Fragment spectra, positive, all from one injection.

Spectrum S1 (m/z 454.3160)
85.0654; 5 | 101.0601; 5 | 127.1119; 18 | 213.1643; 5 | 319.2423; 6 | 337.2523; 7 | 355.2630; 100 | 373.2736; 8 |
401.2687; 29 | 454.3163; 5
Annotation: The ion is C25H44NO6+. Likely class: Steroids and steroid derivatives. Estimated probability 0.99. Eluted at 583 s.
Peaks: m/z 454.3163 C25H44NO6+ precursor; m/z 401.2687 C25H37O4+ loss of 2 H2O + NH3; m/z 373.2736 C24H37O3+ loss of CH7NO3; m/z 355.2630 C24H35O2+ loss of CH9NO4; m/z 337.2523 C24H33O+; m/z 319.2423 C24H31+; m/z 213.1643 C16H21+; m/z 127.1119 C8H15O+; m/z 101.0601 C5H9O2+; m/z 85.0654 C5H9O+

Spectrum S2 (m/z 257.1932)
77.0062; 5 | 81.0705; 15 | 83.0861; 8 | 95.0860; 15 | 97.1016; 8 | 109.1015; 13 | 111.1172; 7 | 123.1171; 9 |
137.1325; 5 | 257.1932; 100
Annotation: The ion is C15H29OS+. Estimated probability 0.95. Eluted at 608 s.
Peaks: m/z 257.1932 C15H29OS+ precursor; m/z 137.1325 C10H17+; m/z 123.1171 C9H15+; m/z 111.1172 C8H15+; m/z 109.1015 C8H13+; m/z 97.1016 C7H13+; m/z 95.0860 C7H11+; m/z 83.0861 C6H11+; m/z 81.0705 C6H9+; m/z 77.0062 C2H5OS+

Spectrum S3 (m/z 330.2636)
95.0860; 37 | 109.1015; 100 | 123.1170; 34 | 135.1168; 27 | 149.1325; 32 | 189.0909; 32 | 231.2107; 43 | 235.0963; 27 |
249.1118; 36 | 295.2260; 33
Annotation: Likely formula C18H32O4 ([M+NH4]+, ion C18H36NO4+). Estimated probability 0.96. Eluted at 581 s.
Peaks: m/z 231.2107 C17H27+ loss of CH9NO4; m/z 149.1325 C11H17+; m/z 135.1168 C10H15+; m/z 123.1170 C9H15+; m/z 109.1015 C8H13+; m/z 95.0860 C7H11+

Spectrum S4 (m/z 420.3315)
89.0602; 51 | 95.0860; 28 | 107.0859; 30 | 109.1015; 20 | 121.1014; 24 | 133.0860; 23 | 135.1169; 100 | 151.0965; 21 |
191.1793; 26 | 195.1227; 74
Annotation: Likely formula C22H42O6 ([M+NH4]+, ion C22H46NO6+). Estimated probability 0.91. Eluted at 582 s.
Peaks: m/z 195.1227 C8H19O5+; m/z 191.1793 C14H23+; m/z 151.0965 C6H15O4+; m/z 135.1169 C10H15+; m/z 121.1014 C9H13+; m/z 109.1015 C8H13+; m/z 107.0859 C8H11+; m/z 95.0860 C7H11+

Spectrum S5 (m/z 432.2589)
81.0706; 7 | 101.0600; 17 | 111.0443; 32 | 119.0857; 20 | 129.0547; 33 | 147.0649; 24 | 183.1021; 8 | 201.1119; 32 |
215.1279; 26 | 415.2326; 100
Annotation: Likely formula C21H34O8 ([M+NH4]+, ion C21H38NO8+). Estimated probability 0.96. Eluted at 597 s.
Peaks: m/z 415.2326 C21H35O8+ loss of NH3; m/z 215.1279 C11H19O4+; m/z 201.1119 C10H17O4+; m/z 183.1021 C10H15O3+; m/z 147.0649 C6H11O4+; m/z 129.0547 C6H9O3+; m/z 119.0857 C9H11+; m/z 111.0443 C6H7O2+; m/z 101.0600 C5H9O2+; m/z 81.0706 C6H9+

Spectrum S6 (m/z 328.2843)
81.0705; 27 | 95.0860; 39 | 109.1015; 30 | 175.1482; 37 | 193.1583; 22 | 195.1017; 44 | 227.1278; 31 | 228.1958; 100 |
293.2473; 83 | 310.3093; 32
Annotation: The ion is C19H38NO3+. Estimated probability 0.98. Eluted at 616 s.
Peaks: m/z 293.2473 C19H33O2+ loss of H2O + NH3; m/z 228.1958 C13H26NO2+; m/z 175.1482 C13H19+; m/z 109.1015 C8H13+; m/z 95.0860 C7H11+; m/z 81.0705 C6H9+

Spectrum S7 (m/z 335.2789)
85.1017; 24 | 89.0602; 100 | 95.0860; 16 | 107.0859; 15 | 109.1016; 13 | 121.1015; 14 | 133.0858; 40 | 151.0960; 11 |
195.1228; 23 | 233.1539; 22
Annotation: Likely formula C18H38O5 ([M+H]+, ion C18H39O5+). Estimated probability 0.94. Eluted at 622 s.
Peaks: m/z 195.1228 C8H19O5+; m/z 151.0960 C6H15O4+; m/z 121.1015 C9H13+; m/z 109.1016 C8H13+; m/z 107.0859 C8H11+; m/z 95.0860 C7H11+; m/z 85.1017 C6H13+
Possible structures for C18H38O5 [M+H]+ (probability): 2-[2-[2-(2-decoxyethoxy)ethoxy]ethoxy]ethanol, CCCCCCCCCCOCCOCCOCCOCCO (0.17); something else (0.83)

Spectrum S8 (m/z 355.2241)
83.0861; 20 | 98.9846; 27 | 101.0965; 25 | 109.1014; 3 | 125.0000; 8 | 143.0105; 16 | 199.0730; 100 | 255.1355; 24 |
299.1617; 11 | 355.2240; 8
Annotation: Likely formula C16H35O6P ([M+H]+, ion C16H36O6P+). Likely class: Organic phosphoric acids and derivatives. Estimated probability 0.98. Eluted at 620 s.
Peaks: m/z 355.2240 C16H36O6P+ precursor; m/z 299.1617 C12H28O6P+ loss of C4H8; m/z 255.1355 C10H24O5P+; m/z 199.0730 C6H16O5P+; m/z 143.0105 C2H8O5P+; m/z 125.0000 C2H6O4P+; m/z 101.0965 C6H13O+; m/z 98.9846 H4O4P+; m/z 83.0861 C6H11+
Possible structures for C16H35O6P [M+H]+ (probability): CCCCOCCOP(=O)(OCCCC)OCCOCCCC (in silico) (0.22); something else (0.78)

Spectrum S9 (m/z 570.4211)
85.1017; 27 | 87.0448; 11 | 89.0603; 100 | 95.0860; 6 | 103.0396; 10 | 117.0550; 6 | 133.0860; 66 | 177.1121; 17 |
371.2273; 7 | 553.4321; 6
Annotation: Likely formula C28H56O10 ([M+NH4]+, ion C28H60NO10+). Estimated probability 0.91. Eluted at 648 s.
Peaks: m/z 371.2273 C16H35O9+; m/z 177.1121 C8H17O4+; m/z 133.0860 C6H13O3+; m/z 117.0550 C5H9O3+; m/z 103.0396 C4H7O3+; m/z 95.0860 C7H11+; m/z 89.0603 C4H9O2+; m/z 87.0448 C4H7O2+; m/z 85.1017 C6H13+

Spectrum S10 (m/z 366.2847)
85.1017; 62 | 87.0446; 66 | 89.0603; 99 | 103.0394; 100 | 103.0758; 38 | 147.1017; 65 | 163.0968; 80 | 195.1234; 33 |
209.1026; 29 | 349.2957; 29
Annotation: The ion is C18H40NO6+. Estimated probability 0.97. Eluted at 621 s.
Peaks: m/z 209.1026 C8H17O6+; m/z 195.1234 C8H19O5+; m/z 163.0968 C7H15O4+; m/z 147.1017 C7H15O3+; m/z 103.0758 C5H11O2+; m/z 103.0394 C4H7O3+; m/z 89.0603 C4H9O2+; m/z 87.0446 C4H7O2+; m/z 85.1017 C6H13+

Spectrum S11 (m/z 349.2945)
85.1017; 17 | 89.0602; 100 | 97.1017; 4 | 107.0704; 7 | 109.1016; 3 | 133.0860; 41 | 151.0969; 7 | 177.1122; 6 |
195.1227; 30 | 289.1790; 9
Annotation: Likely formula C19H40O5 ([M+H]+, ion C19H41O5+). Likely class: Organooxygen compounds. Estimated probability 0.98. Eluted at 638 s.
Peaks: m/z 195.1227 C8H19O5+; m/z 151.0969 C6H15O4+; m/z 107.0704 C4H11O3+; m/z 97.1017 C7H13+; m/z 85.1017 C6H13+
Possible structures for C19H40O5 [M+H]+ (probability): 2-[2-[2-(2-undecoxyethoxy)ethoxy]ethoxy]ethanol, CCCCCCCCCCCOCCOCCOCCOCCO (0.30); 2-[2-[2-[2-(3-methyldecoxy)ethoxy]ethoxy]ethoxy]ethanol, CCCCCCCC(C)CCOCCOCCOCCOCCO (0.06); 2-[2-[2-[2-(2-methyldecoxy)ethoxy]ethoxy]ethoxy]ethanol, CCCCCCCCC(C)COCCOCCOCCOCCO (0.05); 2-[2-[2-[2-(9-methyldecoxy)ethoxy]ethoxy]ethoxy]ethanol, CC(C)CCCCCCCCOCCOCCOCCOCCO (0.04); 2-[2-[2-[2-(4-methyldecoxy)ethoxy]ethoxy]ethoxy]ethanol, CCCCCCC(C)CCCOCCOCCOCCOCCO (0.03); something else (0.52)

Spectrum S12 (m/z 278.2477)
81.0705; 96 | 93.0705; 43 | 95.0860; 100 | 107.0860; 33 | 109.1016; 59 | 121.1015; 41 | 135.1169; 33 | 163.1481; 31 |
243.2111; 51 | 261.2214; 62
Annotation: The ion is C18H32NO+. Estimated probability 0.96. Eluted at 591 s.
Peaks: m/z 261.2214 C18H29O+ loss of NH3; m/z 243.2111 C18H27+ loss of H2O + NH3; m/z 163.1481 C12H19+; m/z 135.1169 C10H15+; m/z 121.1015 C9H13+; m/z 109.1016 C8H13+; m/z 107.0860 C8H11+; m/z 95.0860 C7H11+; m/z 93.0705 C7H9+; m/z 81.0705 C6H9+

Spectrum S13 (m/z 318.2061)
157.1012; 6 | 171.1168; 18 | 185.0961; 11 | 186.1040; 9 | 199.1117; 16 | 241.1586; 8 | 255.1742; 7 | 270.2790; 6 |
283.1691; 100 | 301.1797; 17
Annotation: The ion is C19H28NO3+. Estimated probability 1.00. Eluted at 582 s.
Peaks: m/z 301.1797 C19H25O3+ loss of NH3; m/z 283.1691 C19H23O2+ loss of H2O + NH3; m/z 255.1742 C18H23O+ loss of CH5NO2; m/z 241.1586 C17H21O+ loss of C2H7NO2; m/z 199.1117 C14H15O+; m/z 185.0961 C13H13O+; m/z 171.1168 C13H15+; m/z 157.1012 C12H13+

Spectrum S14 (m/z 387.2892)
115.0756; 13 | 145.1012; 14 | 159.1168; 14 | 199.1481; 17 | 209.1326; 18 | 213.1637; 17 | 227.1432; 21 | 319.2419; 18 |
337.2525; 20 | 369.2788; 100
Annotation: The ion is C25H39O3+. Estimated probability 1.00. Eluted at 592 s.
Peaks: m/z 369.2788 C25H37O2+ loss of H2O; m/z 337.2525 C24H33O+ loss of CH6O2; m/z 319.2419 C24H31+ loss of CH8O3; m/z 227.1432 C16H19O+; m/z 213.1637 C16H21+; m/z 209.1326 C16H17+; m/z 199.1481 C15H19+; m/z 159.1168 C12H15+; m/z 145.1012 C11H13+; m/z 115.0756 C6H11O2+

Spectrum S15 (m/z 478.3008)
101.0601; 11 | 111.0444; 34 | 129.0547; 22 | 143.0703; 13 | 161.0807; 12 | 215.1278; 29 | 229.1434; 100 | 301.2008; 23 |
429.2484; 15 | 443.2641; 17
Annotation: Likely formula C23H40O9 ([M+NH4]+, ion C23H44NO9+). Estimated probability 0.99. Eluted at 590 s.
Peaks: m/z 443.2641 C23H39O8+ loss of H2O + NH3; m/z 429.2484 C22H37O8+ loss of CH7NO; m/z 301.2008 C16H29O5+; m/z 229.1434 C12H21O4+; m/z 215.1278 C11H19O4+; m/z 161.0807 C7H13O4+; m/z 143.0703 C7H11O3+; m/z 129.0547 C6H9O3+; m/z 111.0444 C6H7O2+; m/z 101.0601 C5H9O2+

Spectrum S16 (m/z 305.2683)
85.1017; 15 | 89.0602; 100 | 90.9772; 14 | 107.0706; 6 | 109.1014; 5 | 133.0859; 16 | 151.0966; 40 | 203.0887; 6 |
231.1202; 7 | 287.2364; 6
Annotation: Likely formula C17H36O4 ([M+H]+, ion C17H37O4+). Estimated probability 0.91. Eluted at 639 s.
Peaks: m/z 151.0966 C6H15O4+; m/z 109.1014 C8H13+; m/z 107.0706 C4H11O3+; m/z 85.1017 C6H13+

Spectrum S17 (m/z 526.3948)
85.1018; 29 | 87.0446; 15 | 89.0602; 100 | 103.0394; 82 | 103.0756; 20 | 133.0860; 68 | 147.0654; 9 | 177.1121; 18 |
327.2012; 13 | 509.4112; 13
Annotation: Likely formula C26H52O9 ([M+NH4]+, ion C26H56NO9+). Estimated probability 0.97. Eluted at 647 s.
Peaks: m/z 327.2012 C14H31O8+; m/z 177.1121 C8H17O4+; m/z 147.0654 C6H11O4+; m/z 133.0860 C6H13O3+; m/z 103.0756 C5H11O2+; m/z 103.0394 C4H7O3+; m/z 89.0602 C4H9O2+; m/z 87.0446 C4H7O2+; m/z 85.1018 C6H13+
Possible structures for C26H52O9 [M+NH4]+ (probability): CCCCCCCCCCCCOCCOCCOCCOCCOCCOCCOCC(=O)O (0.18); something else (0.82)

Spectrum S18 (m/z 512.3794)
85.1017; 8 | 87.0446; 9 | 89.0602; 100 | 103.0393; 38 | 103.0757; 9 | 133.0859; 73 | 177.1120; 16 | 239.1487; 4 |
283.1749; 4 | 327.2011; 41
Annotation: Likely formula C25H50O9 ([M+NH4]+, ion C25H54NO9+). Estimated probability 0.96. Eluted at 633 s.
Peaks: m/z 327.2011 C14H31O8+; m/z 239.1487 C10H23O6+; m/z 177.1120 C8H17O4+; m/z 133.0859 C6H13O3+; m/z 103.0757 C5H11O2+; m/z 103.0393 C4H7O3+; m/z 89.0602 C4H9O2+; m/z 87.0446 C4H7O2+; m/z 85.1017 C6H13+
Possible structures for C25H50O9 [M+NH4]+ (probability): CCCCCCCCCCCOCCOCCOCCOCCOCCOCCOCC(=O)O (0.43); something else (0.57)

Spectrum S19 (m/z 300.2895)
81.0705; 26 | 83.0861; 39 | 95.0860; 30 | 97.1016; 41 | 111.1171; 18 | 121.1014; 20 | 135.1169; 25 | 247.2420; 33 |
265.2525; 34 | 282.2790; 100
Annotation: The ion is C18H38NO2+. Estimated probability 1.00. Eluted at 612 s.
Peaks: m/z 282.2790 C18H36NO+ loss of H2O; m/z 265.2525 C18H33O+ loss of H2O + NH3; m/z 247.2420 C18H31+ loss of 2 H2O + NH3; m/z 135.1169 C10H15+; m/z 121.1014 C9H13+; m/z 111.1171 C8H15+; m/z 97.1016 C7H13+; m/z 95.0860 C7H11+; m/z 83.0861 C6H11+; m/z 81.0705 C6H9+

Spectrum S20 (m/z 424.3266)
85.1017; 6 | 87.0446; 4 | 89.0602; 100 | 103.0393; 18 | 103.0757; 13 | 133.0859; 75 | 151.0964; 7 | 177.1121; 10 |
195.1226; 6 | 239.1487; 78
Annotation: Likely formula C21H42O7 ([M+NH4]+, ion C21H46NO7+). Estimated probability 0.98. Eluted at 635 s.
Peaks: m/z 239.1487 C10H23O6+; m/z 195.1226 C8H19O5+; m/z 177.1121 C8H17O4+; m/z 151.0964 C6H15O4+; m/z 133.0859 C6H13O3+; m/z 103.0757 C5H11O2+; m/z 103.0393 C4H7O3+; m/z 89.0602 C4H9O2+; m/z 87.0446 C4H7O2+; m/z 85.1017 C6H13+
Possible structures for C21H42O7 [M+NH4]+ (probability): CCCCCCCCCCCOCCOCCOCCOCCOCC(=O)O (0.30); CCCCCCCCCCCOC(=O)COCCOCCOCCOCCO (in silico) (0.05); something else (0.65)

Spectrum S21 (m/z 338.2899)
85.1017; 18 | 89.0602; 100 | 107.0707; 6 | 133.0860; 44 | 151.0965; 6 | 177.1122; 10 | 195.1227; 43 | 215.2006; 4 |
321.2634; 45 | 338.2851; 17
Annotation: Likely formula C17H36O5 ([M+NH4]+, ion C17H40NO5+). Estimated probability 1.00. Eluted at 601 s.
Peaks: m/z 321.2634 C17H37O5+ loss of NH3; m/z 195.1227 C8H19O5+; m/z 151.0965 C6H15O4+; m/z 107.0707 C4H11O3+; m/z 85.1017 C6H13+
Possible structures for C17H36O5 [M+NH4]+ (probability): 2-[2-[2-(2-nonoxyethoxy)ethoxy]ethoxy]ethanol, CCCCCCCCCOCCOCCOCCOCCO (0.34); 2-[2-[2-[2-(7-methyloctoxy)ethoxy]ethoxy]ethoxy]ethanol, CC(C)CCCCCCOCCOCCOCCOCCO (0.06); something else (0.60)

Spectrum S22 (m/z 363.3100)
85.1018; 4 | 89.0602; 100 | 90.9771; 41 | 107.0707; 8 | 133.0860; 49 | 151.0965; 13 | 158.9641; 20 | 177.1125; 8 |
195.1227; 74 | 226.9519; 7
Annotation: Likely formula C20H42O5 ([M+H]+, ion C20H43O5+). Estimated probability 0.99. Eluted at 637 s.
Peaks: m/z 195.1227 C8H19O5+; m/z 151.0965 C6H15O4+; m/z 107.0707 C4H11O3+; m/z 85.1018 C6H13+
Possible structures for C20H42O5 [M+H]+ (probability): 3,6,9,12-Tetraoxatetracosan-1-ol, CCCCCCCCCCCCOCCOCCOCCOCCO (0.30); 2-[2-[2-[2-(3-methylundecoxy)ethoxy]ethoxy]ethoxy]ethanol, CCCCCCCCC(C)CCOCCOCCOCCOCCO (0.03); 2-[2-[2-(2-dodecan-2-yloxyethoxy)ethoxy]ethoxy]ethanol, CCCCCCCCCCC(C)OCCOCCOCCOCCO (0.03); something else (0.64)

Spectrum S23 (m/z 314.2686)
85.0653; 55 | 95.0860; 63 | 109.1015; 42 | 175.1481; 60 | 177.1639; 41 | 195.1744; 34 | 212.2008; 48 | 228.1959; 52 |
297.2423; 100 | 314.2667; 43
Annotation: The ion is C18H36NO3+. Estimated probability 0.97. Eluted at 609 s.
Peaks: m/z 314.2667 C18H36NO3+ precursor; m/z 297.2423 C18H33O3+ loss of NH3; m/z 228.1959 C13H26NO2+ loss of C5H10O; m/z 212.2008 C13H26NO+; m/z 195.1744 C13H23O+; m/z 109.1015 C8H13+; m/z 95.0860 C7H11+; m/z 85.0653 C5H9O+

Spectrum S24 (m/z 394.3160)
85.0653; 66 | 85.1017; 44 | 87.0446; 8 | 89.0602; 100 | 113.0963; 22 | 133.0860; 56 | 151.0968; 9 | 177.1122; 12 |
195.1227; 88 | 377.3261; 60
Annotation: Likely formula C20H40O6 ([M+NH4]+, ion C20H44NO6+). Estimated probability 0.96. Eluted at 649 s.
Peaks: m/z 195.1227 C8H19O5+; m/z 177.1122 C8H17O4+; m/z 151.0968 C6H15O4+; m/z 133.0860 C6H13O3+; m/z 113.0963 C7H13O+; m/z 89.0602 C4H9O2+; m/z 87.0446 C4H7O2+; m/z 85.1017 C6H13+; m/z 85.0653 C5H9O+

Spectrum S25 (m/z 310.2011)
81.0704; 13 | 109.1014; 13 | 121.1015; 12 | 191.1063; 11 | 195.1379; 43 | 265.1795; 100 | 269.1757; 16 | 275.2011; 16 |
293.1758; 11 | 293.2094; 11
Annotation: The ion is C17H28NO4+. Estimated probability 0.99. Eluted at 586 s.
Peaks: m/z 293.1758 C17H25O4+ loss of NH3; m/z 269.1757 C15H25O4+ loss of C2H3N; m/z 265.1795 C16H25O3+ loss of CH3NO; m/z 195.1379 C12H19O2+; m/z 191.1063 C12H15O2+; m/z 121.1015 C9H13+; m/z 109.1014 C8H13+; m/z 81.0704 C6H9+

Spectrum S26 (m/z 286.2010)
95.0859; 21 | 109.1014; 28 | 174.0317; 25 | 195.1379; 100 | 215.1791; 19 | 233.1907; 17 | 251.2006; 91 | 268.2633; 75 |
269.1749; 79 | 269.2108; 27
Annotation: Likely formula C15H24O4 ([M+NH4]+, ion C15H28NO4+). Estimated probability 0.92. Eluted at 588 s.
Peaks: m/z 269.1749 C15H25O4+ loss of NH3; m/z 195.1379 C12H19O2+ loss of C3H9NO2; m/z 109.1014 C8H13+; m/z 95.0859 C7H11+

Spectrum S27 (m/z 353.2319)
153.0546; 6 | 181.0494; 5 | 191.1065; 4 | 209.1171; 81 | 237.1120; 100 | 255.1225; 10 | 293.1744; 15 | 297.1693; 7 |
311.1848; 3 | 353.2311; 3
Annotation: Tentative composition C20H33O5+. Estimated probability 0.83. Eluted at 630 s.
Peaks: m/z 353.2311 C20H33O5+ precursor; m/z 297.1693 C16H25O5+ loss of C4H8; m/z 293.1744 C17H25O4+ loss of C3H8O; m/z 255.1225 C13H19O5+ loss of C7H14; m/z 237.1120 C13H17O4+; m/z 209.1171 C12H17O3+; m/z 191.1065 C12H15O2+; m/z 181.0494 C9H9O4+; m/z 153.0546 C8H9O3+

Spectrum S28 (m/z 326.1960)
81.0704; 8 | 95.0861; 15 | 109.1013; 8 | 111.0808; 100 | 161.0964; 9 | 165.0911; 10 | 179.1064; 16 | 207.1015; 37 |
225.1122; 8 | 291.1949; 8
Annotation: Tentative composition C17H28NO5+. Estimated probability 0.88. Eluted at 586 s.
Peaks: m/z 225.1122 C12H17O4+; m/z 207.1015 C12H15O3+; m/z 179.1064 C11H15O2+; m/z 165.0911 C10H13O2+; m/z 161.0964 C11H13O+; m/z 111.0808 C7H11O+; m/z 109.1013 C8H13+; m/z 95.0861 C7H11+; m/z 81.0704 C6H9+

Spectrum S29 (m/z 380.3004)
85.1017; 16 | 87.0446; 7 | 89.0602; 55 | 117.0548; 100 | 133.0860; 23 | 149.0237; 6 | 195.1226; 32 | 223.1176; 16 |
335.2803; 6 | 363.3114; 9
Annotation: Likely formula C19H38O6 ([M+NH4]+, ion C19H42NO6+). Estimated probability 0.99. Eluted at 645 s.
Peaks: m/z 335.2803 C18H39O5+ loss of CH3NO; m/z 223.1176 C9H19O6+; m/z 195.1226 C8H19O5+; m/z 133.0860 C6H13O3+; m/z 117.0548 C5H9O3+; m/z 89.0602 C4H9O2+; m/z 87.0446 C4H7O2+; m/z 85.1017 C6H13+
Possible structures for C19H38O6 [M+NH4]+ (probability): methyl 2-[2-[2-(2-decoxyethoxy)ethoxy]ethoxy]acetate, CCCCCCCCCCOCCOCCOCCOCC(=O)OC (0.46); something else (0.54)

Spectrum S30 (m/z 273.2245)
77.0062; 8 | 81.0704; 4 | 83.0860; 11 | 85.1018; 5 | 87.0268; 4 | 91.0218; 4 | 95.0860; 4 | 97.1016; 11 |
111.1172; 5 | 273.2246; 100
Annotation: Likely formula C16H32OS ([M+H]+, ion C16H33OS+). Estimated probability 0.90. Eluted at 643 s.
Peaks: m/z 273.2246 C16H33OS+ precursor; m/z 111.1172 C8H15+; m/z 97.1016 C7H13+; m/z 95.0860 C7H11+; m/z 91.0218 C3H7OS+; m/z 87.0268 C4H7S+; m/z 85.1018 C6H13+; m/z 83.0860 C6H11+; m/z 81.0704 C6H9+; m/z 77.0062 C2H5OS+

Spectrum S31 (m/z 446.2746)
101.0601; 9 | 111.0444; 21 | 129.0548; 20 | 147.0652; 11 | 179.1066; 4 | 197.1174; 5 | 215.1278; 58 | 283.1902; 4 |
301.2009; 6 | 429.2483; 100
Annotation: The ion is C22H40NO8+. Estimated probability 1.00. Eluted at 615 s.
Peaks: m/z 429.2483 C22H37O8+ loss of NH3; m/z 301.2009 C16H29O5+; m/z 283.1902 C16H27O4+; m/z 215.1278 C11H19O4+; m/z 197.1174 C11H17O3+; m/z 179.1066 C11H15O2+; m/z 147.0652 C6H11O4+; m/z 129.0548 C6H9O3+; m/z 111.0444 C6H7O2+; m/z 101.0601 C5H9O2+

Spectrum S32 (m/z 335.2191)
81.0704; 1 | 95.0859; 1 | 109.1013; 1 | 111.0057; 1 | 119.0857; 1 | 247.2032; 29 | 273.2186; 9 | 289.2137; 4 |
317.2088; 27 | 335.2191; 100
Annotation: Likely formula C18H32O4 ([M+Na]+, ion C18H32NaO4+). Estimated probability 0.98. Eluted at 577 s.
Peaks: m/z 335.2191 C18H32NaO4+ precursor; m/z 317.2088 C18H30NaO3+ loss of H2O; m/z 289.2137 C17H30NaO2+ loss of CH2O2; m/z 273.2186 C17H30NaO+ loss of CH2O3; m/z 247.2032 C15H28NaO+ loss of C3H4O3; m/z 111.0057 C3H4NaO3+; m/z 109.1013 C8H13+

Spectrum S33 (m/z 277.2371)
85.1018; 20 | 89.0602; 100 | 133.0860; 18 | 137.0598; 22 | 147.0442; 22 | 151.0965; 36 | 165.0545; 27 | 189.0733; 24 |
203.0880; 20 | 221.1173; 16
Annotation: Likely formula C15H32O4 ([M+H]+, ion C15H33O4+). Estimated probability 0.96. Eluted at 600 s.
Peaks: m/z 151.0965 C6H15O4+; m/z 85.1018 C6H13+
Possible structures for C15H32O4 [M+H]+ (probability): 2-[2-(2-nonoxyethoxy)ethoxy]ethanol, CCCCCCCCCOCCOCCOCCO (0.16); something else (0.84)

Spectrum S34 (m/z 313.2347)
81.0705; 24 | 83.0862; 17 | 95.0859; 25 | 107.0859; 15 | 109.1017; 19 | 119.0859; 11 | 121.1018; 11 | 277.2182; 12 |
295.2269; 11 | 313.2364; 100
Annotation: Likely formula C16H34O4 ([M+Na]+, ion C16H34NaO4+). This ion alone may not settle the call. Estimated probability 0.92. Eluted at 622 s.
Peaks: m/z 313.2364 C16H34NaO4+ precursor; m/z 121.1018 C9H13+; m/z 119.0859 C9H11+; m/z 109.1017 C8H13+; m/z 107.0859 C8H11+; m/z 95.0859 C7H11+; m/z 83.0862 C6H11+; m/z 81.0705 C6H9+

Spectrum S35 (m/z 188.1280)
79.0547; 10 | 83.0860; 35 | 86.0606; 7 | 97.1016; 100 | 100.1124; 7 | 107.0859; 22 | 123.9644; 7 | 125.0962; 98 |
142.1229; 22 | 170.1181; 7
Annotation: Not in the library, but it fragments like Azelaic acid (O=C(O)CCCCCCCC(=O)O) offset by -0.9840 = +HN -O. Formula C9H17NO3, [M+H]+. Suggests O replaced by NH (such as acid to amide). Treat the relationship as a lead only. Eluted at 646 s.
Peaks: m/z 170.1181 C9H16NO2+ loss of H2O; m/z 142.1229 C8H16NO+ loss of CH2O2; m/z 125.0962 C8H13O+ loss of CH5NO2; m/z 107.0859 C8H11+ loss of CH7NO3; m/z 100.1124 C6H14N+ loss of C3H4O3; m/z 97.1016 C7H13+ loss of C2H5NO3; m/z 86.0606 C4H8NO+; m/z 83.0860 C6H11+; m/z 79.0547 C6H7+

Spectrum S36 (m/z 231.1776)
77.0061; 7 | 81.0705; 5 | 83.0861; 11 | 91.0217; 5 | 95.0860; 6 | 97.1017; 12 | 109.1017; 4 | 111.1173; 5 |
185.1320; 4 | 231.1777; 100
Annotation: Likely formula C13H26OS ([M+H]+, ion C13H27OS+). Estimated probability 0.94. Eluted at 591 s.
Peaks: m/z 231.1777 C13H27OS+ precursor; m/z 111.1173 C8H15+; m/z 109.1017 C8H13+; m/z 97.1017 C7H13+; m/z 95.0860 C7H11+; m/z 91.0217 C3H7OS+; m/z 83.0861 C6H11+; m/z 81.0705 C6H9+; m/z 77.0061 C2H5OS+

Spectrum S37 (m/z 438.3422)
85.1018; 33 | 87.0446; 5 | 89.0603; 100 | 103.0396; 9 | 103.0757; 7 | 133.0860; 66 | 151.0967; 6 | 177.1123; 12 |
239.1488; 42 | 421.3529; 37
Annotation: Likely formula C22H44O7 ([M+NH4]+, ion C22H48NO7+). Estimated probability 0.92. Eluted at 648 s.
Peaks: m/z 239.1488 C10H23O6+; m/z 177.1123 C8H17O4+; m/z 151.0967 C6H15O4+; m/z 133.0860 C6H13O3+; m/z 103.0757 C5H11O2+; m/z 103.0396 C4H7O3+; m/z 89.0603 C4H9O2+; m/z 87.0446 C4H7O2+; m/z 85.1018 C6H13+
Possible structures for C22H44O7 [M+NH4]+ (probability): 3,6,9,12,15-Pentaoxaheptacosanoicacid, CCCCCCCCCCCCOCCOCCOCCOCCOCC(=O)O (0.30); CCCCCCCCCCCCOC(=O)COCCOCCOCCOCCO (in silico) (0.03); something else (0.67)

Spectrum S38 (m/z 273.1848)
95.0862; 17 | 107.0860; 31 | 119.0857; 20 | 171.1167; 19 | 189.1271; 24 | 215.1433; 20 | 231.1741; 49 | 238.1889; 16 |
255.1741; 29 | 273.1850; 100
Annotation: The ion is C18H25O2+. Estimated probability 0.99. Eluted at 585 s.
Peaks: m/z 273.1850 C18H25O2+ precursor; m/z 255.1741 C18H23O+ loss of H2O; m/z 231.1741 C16H23O+ loss of C2H2O; m/z 215.1433 C15H19O+ loss of C3H6O; m/z 189.1271 C13H17O+ loss of C5H8O; m/z 171.1167 C13H15+; m/z 119.0857 C9H11+; m/z 107.0860 C8H11+; m/z 95.0862 C7H11+

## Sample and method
Source given for the study: environmental samples
MS platform: Q Exactive
Setting: reef
Extract: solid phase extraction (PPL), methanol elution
Material: seawater dissolved organic matter
Depth (m): 10
Method: C18 reverse phase, Q Exactive
Dataset: DOM samples from Aruba 2019
Tags: dissolved organic matter
